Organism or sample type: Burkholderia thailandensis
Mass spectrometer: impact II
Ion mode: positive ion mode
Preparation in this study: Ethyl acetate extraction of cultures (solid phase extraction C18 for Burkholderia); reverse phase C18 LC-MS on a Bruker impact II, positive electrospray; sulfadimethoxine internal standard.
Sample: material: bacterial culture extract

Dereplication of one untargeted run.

{"Spectrum": "F1", "PrecMz": 266.2467, "PrecursorCharge": "1+", "RtSeconds": 532, "Mz": [81.0693,84.0801,85.0838,93.0693,95.0846,96.0804,110.0960,122.0947,131.0482,136.1110,149.1081,150.1268,238.2157,248.2372,266.2469], "abundance": [4,62,3,2,3,16,3,3,5,3,3,6,3,4,100], "assignment": ["C6H9+ (loss of C11H23NO)","C5H10N+ (loss of C12H22O)","","C7H9+ (loss of C10H23NO)","C7H11+ (loss of C10H21NO)","C6H10N+ (loss of C11H22O)","C7H12N+ (loss of C10H20O)","","","C9H14N+ (loss of C8H18O)","","C10H16N+ (loss of C7H16O)","C15H28NO+ (loss of C2H4)","C17H30N+ (loss of H2O)","C17H32NO+ (precursor)"]}
Result: Composition C17H32NO+; not identified further. Confidence 0.99.

{"Spectrum": "F2", "PrecMz": 386.2161, "PrecursorCharge": "1+", "RtSeconds": 542, "Mz": [74.0591,83.0849,97.1006,102.0545,105.0693,106.0727,120.0651,121.0648,156.0657,167.1427,168.1458,350.1936,368.2045,369.2119], "abundance": [6,8,5,14,100,5,15,12,5,46,4,8,29,7], "assignment": ["C3H8NO+","C6H11+","C7H13+","C4H8NO2+","C8H9+","","C4H10NO3+","C8H9O+","C7H10NO3+","C11H19O+","","C19H28NO5+ (loss of 2 H2O)","C19H30NO6+ (loss of H2O)",""]}
Result: Tentative composition C19H32NO7+. Confidence 0.50.

{"Spectrum": "F3", "PrecMz": 262.2161, "PrecursorCharge": "1+", "RtSeconds": 548, "Mz": [94.0654,106.0649,117.0570,118.0640,120.0803,121.0848,129.0694,131.0728,132.0800,133.0886,134.0958,146.0959,147.0998,150.0904,151.0984,218.1882,232.2052,262.2156], "abundance": [3,6,4,6,20,3,9,8,9,9,7,74,11,21,29,4,9,100], "assignment": ["C6H8N+ (loss of C11H20O)","C7H8N+ (loss of C10H20O)","","C8H8N+ (loss of C9H20O)","C8H10N+ (loss of C9H18O)","","C10H9+ (loss of C7H19NO)","C9H9N+•","C9H10N+ (loss of C8H18O)","","C9H12N+ (loss of C8H16O)","C10H12N+ (loss of C7H16O)","","C9H12NO+ (loss of C8H16)","C9H13NO+•","","C16H26N+ (loss of CH2O)","C17H28NO+ (precursor)"]}
Result: Likely formula C17H27NO ([M+H]+, ion C17H28NO+). Confidence 0.84.

{"Spectrum": "F4", "PrecMz": 270.2058, "PrecursorCharge": "1+", "RtSeconds": 550, "Mz": [69.0691,83.0847,95.0852,97.1009,103.0534,131.0489,132.0522,135.0796,167.1422,168.1459,184.0743,251.1999,252.1950,253.1993,270.2059], "abundance": [6,21,4,13,10,12,5,5,47,7,5,10,100,17,44], "assignment": ["C5H9+","C6H11+ (loss of C9H17NO3)","C7H11+ (loss of C8H17NO3)","C7H13+ (loss of C8H15NO3)","C8H7+ (loss of C7H21NO3)","C9H7O+ (loss of C6H21NO2)","","C9H11O+ (loss of C6H17NO2)","C11H19O+ (loss of C4H9NO2)","","","","C15H26NO2+ (loss of H2O)","","C15H28NO3+ (precursor)"]}
Result: Likely formula C15H27NO3 ([M+H]+, ion C15H28NO3+). Confidence 0.71.

{"Spectrum": "F5", "PrecMz": 302.2105, "PrecursorCharge": "1+", "RtSeconds": 555, "Mz": [144.0805,172.0744,173.0828,174.0886,184.0750,186.0909,187.0976,198.0904,200.1059,284.1999,285.2037,300.1949,302.2102], "abundance": [7,4,73,16,8,13,4,6,4,79,17,40,100], "assignment": ["C10H10N+ (loss of C9H18O2)","C11H10NO+ (loss of C8H18O)","C11H11NO+•","","","C12H12NO+ (loss of C7H16O)","","","C13H14NO+ (loss of C6H14O)","C19H26NO+ (loss of H2O)","","","C19H28NO2+ (precursor)"]}
Result: Likely formula C19H27NO2 ([M+H]+, ion C19H28NO2+). Class: Quinolines and derivatives. Confidence 1.00.
Candidates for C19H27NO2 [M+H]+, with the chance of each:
CCCCCCCCCc1c(C)c(O)c2ccccc2[n+]1[O-] (26%)
Cc1c(CCCCCCCCCO)[nH]c2ccccc2c1=O (in silico) (4%)
something else (70%)

{"Spectrum": "F6", "PrecMz": 323.1842, "PrecursorCharge": "1+", "RtSeconds": 569, "Mz": [95.0853,108.9912,111.0075,111.0434,119.0850,123.0438,125.0593,136.9864,137.0229,137.0592,139.0384,142.0857,153.0170,154.9966,165.0170,167.1424,183.0285,194.0633,201.0384,221.1533,249.1488,251.1633,275.1647,277.1789,295.1899,305.1741,306.1783,323.1838], "abundance": [10,52,6,16,6,6,6,49,7,7,7,26,12,8,23,26,60,6,25,22,9,9,8,11,7,100,21,87], "assignment": ["C7H11+","","C5H3O3+","C6H7O2+","C9H11+","C7H7O2+","C7H9O2+ (loss of C11H18O3)","","C7H5O3+ (loss of C11H22O2)","C8H9O2+ (loss of C10H18O3)","C7H7O3+ (loss of C11H20O2)","","C7H5O4+ (loss of C11H22O)","","C8H5O4+ (loss of C10H22O)","C11H19O+ (loss of C7H8O4)","C8H7O5+ (loss of C10H20)","","","C14H21O2+ (loss of C4H6O3)","","C15H23O3+ (loss of C3H4O2)","","C17H25O3+ (loss of CH2O2)","C17H27O4+ (loss of CO)","C18H25O4+ (loss of H2O)","","C18H27O5+ (precursor)"]}
Result: Likely formula C18H26O5 ([M+H]+, ion C18H27O5+). Confidence 0.97.
Candidates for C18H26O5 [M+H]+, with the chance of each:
CCCCCCCC=C(C)C(=O)c1cc(C(=O)CCO)oc1O (in silico) (11%)
something else (89%)

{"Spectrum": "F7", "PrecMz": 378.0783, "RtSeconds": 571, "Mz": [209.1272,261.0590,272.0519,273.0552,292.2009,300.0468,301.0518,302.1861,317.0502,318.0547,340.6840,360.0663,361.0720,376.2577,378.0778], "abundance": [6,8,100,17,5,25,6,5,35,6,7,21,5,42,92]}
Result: No confident match or formula.

{"Spectrum": "F8", "PrecMz": 284.2210, "PrecursorCharge": "1+", "RtSeconds": 581, "Mz": [97.0640,113.0590,125.0589,126.0624,184.0751,196.0748,223.1682,224.1709,266.2085,282.1844,284.2202], "abundance": [24,13,100,8,10,4,67,10,5,18,7], "assignment": ["C6H9O+ (loss of C10H21NO2)","C6H9O2+ (loss of C10H21NO)","C7H9O2+ (loss of C9H21NO)","","","","C14H23O2+ (loss of C2H7NO)","","","","C16H30NO3+ (precursor)"]}
Result: Tentative composition C16H30NO3+. Confidence 0.50.

{"Spectrum": "F9", "PrecMz": 342.2253, "PrecursorCharge": "1+", "RtSeconds": 591, "Mz": [97.0645,107.0483,107.0848,112.1115,113.0589,125.0590,126.0625,158.1172,223.1690,224.1722,282.1837,324.2163], "abundance": [17,7,5,7,14,100,6,21,79,11,5,10], "assignment": ["C6H9O+","C7H7O+","C8H11+","C7H14N+","C6H9O2+","C7H9O2+","","C8H16NO2+ (loss of C10H16O3)","C14H23O2+ (loss of C4H9NO3)","","","C18H30NO4+ (loss of H2O)"]}
Result: Composition C18H32NO5+; not identified further. Confidence 0.95.

{"Spectrum": "F10", "PrecMz": 282.1842, "PrecursorCharge": "1+", "RtSeconds": 610, "Mz": [130.0649,135.0798,137.0588,144.0419,144.0798,158.0592,159.0676,162.0545,172.0765,173.0832,174.0557,174.0884,175.0624,184.0752,186.0904,198.0909,199.0938,212.1056,235.1679,282.1842], "abundance": [5,7,5,4,6,12,12,5,9,46,4,7,6,28,9,28,6,10,5,100], "assignment": ["C9H8N+ (loss of C10H16O)","C9H11O+ (loss of C10H13N)","","","C10H10N+ (loss of C9H14O)","C10H8NO+ (loss of C9H16)","C10H9NO+•","","","C11H11NO+•","","","","C12H10NO+ (loss of C7H14)","C12H12NO+ (loss of C7H12)","C13H12NO+ (loss of C6H12)","","C14H14NO+ (loss of C5H10)","","C19H24NO+ (precursor)"]}
Result: Precursor ion composition C19H24NO+; no structure assigned.

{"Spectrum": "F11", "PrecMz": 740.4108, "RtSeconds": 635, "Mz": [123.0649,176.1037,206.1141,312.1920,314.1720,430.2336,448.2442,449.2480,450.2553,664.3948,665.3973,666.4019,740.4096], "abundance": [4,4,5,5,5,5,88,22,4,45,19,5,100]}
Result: Unknown.

{"Spectrum": "F12", "PrecMz": 360.2161, "PrecursorCharge": "1+", "RtSeconds": 641, "Mz": [167.1415,172.0756,173.0824,174.0888,176.0704,184.0748,198.0901,212.1063,284.2022,300.1946,301.1996,360.2154], "abundance": [7,5,10,6,6,13,4,10,5,100,14,63], "assignment": ["C11H19O+ (loss of C10H11NO3)","C11H10NO+ (loss of C10H20O3)","C11H11NO+•","","C10H10NO2+ (loss of C11H20O2)","C12H10NO+ (loss of C9H20O3)","C13H12NO+ (loss of C8H18O3)","C14H14NO+ (loss of C7H16O3)","","C19H26NO2+ (loss of C2H4O2)","","C21H30NO4+ (precursor)"]}
Result: Level 4: C21H30NO4+.
